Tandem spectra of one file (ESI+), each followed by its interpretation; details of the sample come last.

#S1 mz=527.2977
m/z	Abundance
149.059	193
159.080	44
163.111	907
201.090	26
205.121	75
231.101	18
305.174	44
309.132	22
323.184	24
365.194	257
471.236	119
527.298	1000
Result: Best ion formula, uncertain: C31H43O7+. (p = 0.90). Retention time: 27.7 min.
Peaks:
527.298 C31H43O7+ (precursor)
471.236 C27H35O7+
365.194 C20H29O6+
305.174 C18H25O4+
205.121 C13H17O2+
163.111 C11H15O+
159.080 C11H11O+
149.059 C9H9O2+

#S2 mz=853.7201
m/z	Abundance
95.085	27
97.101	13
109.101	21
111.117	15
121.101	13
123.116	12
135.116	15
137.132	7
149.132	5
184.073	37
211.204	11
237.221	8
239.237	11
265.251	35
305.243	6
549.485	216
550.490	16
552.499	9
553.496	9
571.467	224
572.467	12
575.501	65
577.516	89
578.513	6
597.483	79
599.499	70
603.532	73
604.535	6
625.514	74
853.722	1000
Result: Ion C53H98NaO6+, likely [M+Na]+ of C53H98O6; structure open. (p = 0.94). Retention time: 67.6 min.
Peaks:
853.722 C53H98NaO6+ (precursor)
625.514 C39H70NaO4+
597.483 C37H66NaO4+
571.467 C35H64NaO4+
265.251 C18H33O+
239.237 C16H31O+
211.204 C14H27O+
184.073 C9H12O4+•
135.116 C10H15+
123.116 C9H15+
121.101 C9H13+
111.117 C8H15+
109.101 C8H13+
97.101 C7H13+
95.085 C7H11+

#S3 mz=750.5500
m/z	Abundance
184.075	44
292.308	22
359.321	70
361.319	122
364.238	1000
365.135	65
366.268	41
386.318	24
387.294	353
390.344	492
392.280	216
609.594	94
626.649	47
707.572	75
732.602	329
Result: Unknown. Retention time: 77.7 min.

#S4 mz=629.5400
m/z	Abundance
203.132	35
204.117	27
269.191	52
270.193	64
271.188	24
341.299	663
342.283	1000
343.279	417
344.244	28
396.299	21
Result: Unknown. Retention time: 26.2 min.

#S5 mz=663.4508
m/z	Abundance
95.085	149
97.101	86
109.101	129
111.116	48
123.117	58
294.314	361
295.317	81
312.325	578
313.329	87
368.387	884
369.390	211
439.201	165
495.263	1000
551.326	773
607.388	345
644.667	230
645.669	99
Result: Ion C42H64O4P+, likely [M+H]+ of C42H63O4P; structure open. (p = 0.91). Retention time: 61.8 min.
Candidates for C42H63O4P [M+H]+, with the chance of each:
0.29 Tris(2,4-di-tert-butylphenyl)phosphate, CC(C)(C)c1ccc(OP(=O)(Oc2ccc(C(C)(C)C)cc2C(C)(C)C)Oc2ccc(C(C)(C)C)cc2C(C)(C)C)c(C(C)(C)C)c1
0.06 tris(3,5-ditert-butylphenyl) phosphate, CC(C)(C)c1cc(OP(=O)(Oc2cc(C(C)(C)C)cc(C(C)(C)C)c2)Oc2cc(C(C)(C)C)cc(C(C)(C)C)c2)cc(C(C)(C)C)c1
0.03 tris(2,5-ditert-butylphenyl) phosphate, CC(C)(C)c1ccc(C(C)(C)C)c(OP(=O)(Oc2cc(C(C)(C)C)ccc2C(C)(C)C)Oc2cc(C(C)(C)C)ccc2C(C)(C)C)c1
0.62 other
Peaks:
607.388 C38H56O4P+
551.326 C34H48O4P+
495.263 C30H40O4P+
439.201 C26H32O4P+
123.117 C9H15+
111.116 C8H15+
109.101 C8H13+
97.101 C7H13+
95.085 C7H11+

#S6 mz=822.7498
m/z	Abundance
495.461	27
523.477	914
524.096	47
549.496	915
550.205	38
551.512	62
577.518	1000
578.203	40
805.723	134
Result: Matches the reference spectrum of TG 48:1: C51H96O6, ion [M+NH4]+. Retention time: 67.5 min.
Peaks:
805.723 C51H97O6+
577.518 C37H69O4+

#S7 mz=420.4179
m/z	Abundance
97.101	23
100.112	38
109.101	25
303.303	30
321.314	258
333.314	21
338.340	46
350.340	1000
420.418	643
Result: Ion C28H54NO+, likely [M+H]+ of C28H53NO; structure open. (p = 0.73). Retention time: 36.1 min.
Peaks:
420.418 C28H54NO+ (precursor)
350.340 C23H44NO+
338.340 C22H44NO+
321.314 C22H41O+

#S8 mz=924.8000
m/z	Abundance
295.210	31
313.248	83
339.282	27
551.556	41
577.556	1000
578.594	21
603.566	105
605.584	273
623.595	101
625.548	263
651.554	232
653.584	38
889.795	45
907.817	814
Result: The ion is C59H106NO6+. (p = 0.92). Retention time: 68.0 min.
Peaks:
651.554 C40H75O6+
623.595 C40H79O4+
605.584 C40H77O3+
603.566 C40H75O3+
577.556 C41H71N+•

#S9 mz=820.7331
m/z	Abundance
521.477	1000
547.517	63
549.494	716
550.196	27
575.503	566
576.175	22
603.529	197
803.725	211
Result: The ion is C51H98NO6+. Class: Glycerolipids. (p = 0.96). Retention time: 65.9 min.
Peaks:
575.503 C37H67O4+

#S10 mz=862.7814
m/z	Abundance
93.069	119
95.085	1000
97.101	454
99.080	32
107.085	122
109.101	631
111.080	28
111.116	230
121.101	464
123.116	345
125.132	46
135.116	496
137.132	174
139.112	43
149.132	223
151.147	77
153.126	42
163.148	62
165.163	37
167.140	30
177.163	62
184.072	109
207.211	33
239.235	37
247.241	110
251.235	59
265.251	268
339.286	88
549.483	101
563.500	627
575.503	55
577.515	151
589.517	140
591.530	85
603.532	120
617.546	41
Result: triacylglycerol; TG 51:2; C54H100O6; [M+NH4]+. Retention time: 68.1 min.
Peaks:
617.546 C40H73O4+
603.532 C39H71O4+
589.517 C38H69O4+
577.515 C37H69O4+
575.503 C37H67O4+
563.500 C36H67O4+
549.483 C35H65O4+
265.251 C18H33O+
251.235 C17H31O+
247.241 C18H31+
177.163 C13H21+
163.148 C12H19+
153.126 C10H17O+
151.147 C11H19+
149.132 C11H17+
139.112 C9H15O+
137.132 C10H17+
135.116 C10H15+
125.132 C9H17+
123.116 C9H15+
121.101 C9H13+
111.116 C8H15+
109.101 C8H13+
107.085 C8H11+
97.101 C7H13+
95.085 C7H11+
93.069 C7H9+

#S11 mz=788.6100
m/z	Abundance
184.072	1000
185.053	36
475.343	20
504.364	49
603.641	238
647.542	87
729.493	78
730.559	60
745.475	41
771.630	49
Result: PC 36:1, C44H86NO8P, [M+H]+; phosphatidylcholine by its class-specific fragments. Only the total of carbons and double bonds is known. Retention time: 83.6 min.
Peaks:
603.641 C42H83O+
184.072 C5H15NO4P+

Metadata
Species: Homo sapiens
Mass spectrometer: LTQ Orbitrap Velos
Preparation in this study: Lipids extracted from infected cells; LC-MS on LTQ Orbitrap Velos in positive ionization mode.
Strain: 2B4
Method: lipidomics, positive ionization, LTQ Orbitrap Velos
Dose: MOI 5
Time: 60 h post-infection
Material: cells
Treatment: icSARS-CoV delta ORF6 mutant infection
Study: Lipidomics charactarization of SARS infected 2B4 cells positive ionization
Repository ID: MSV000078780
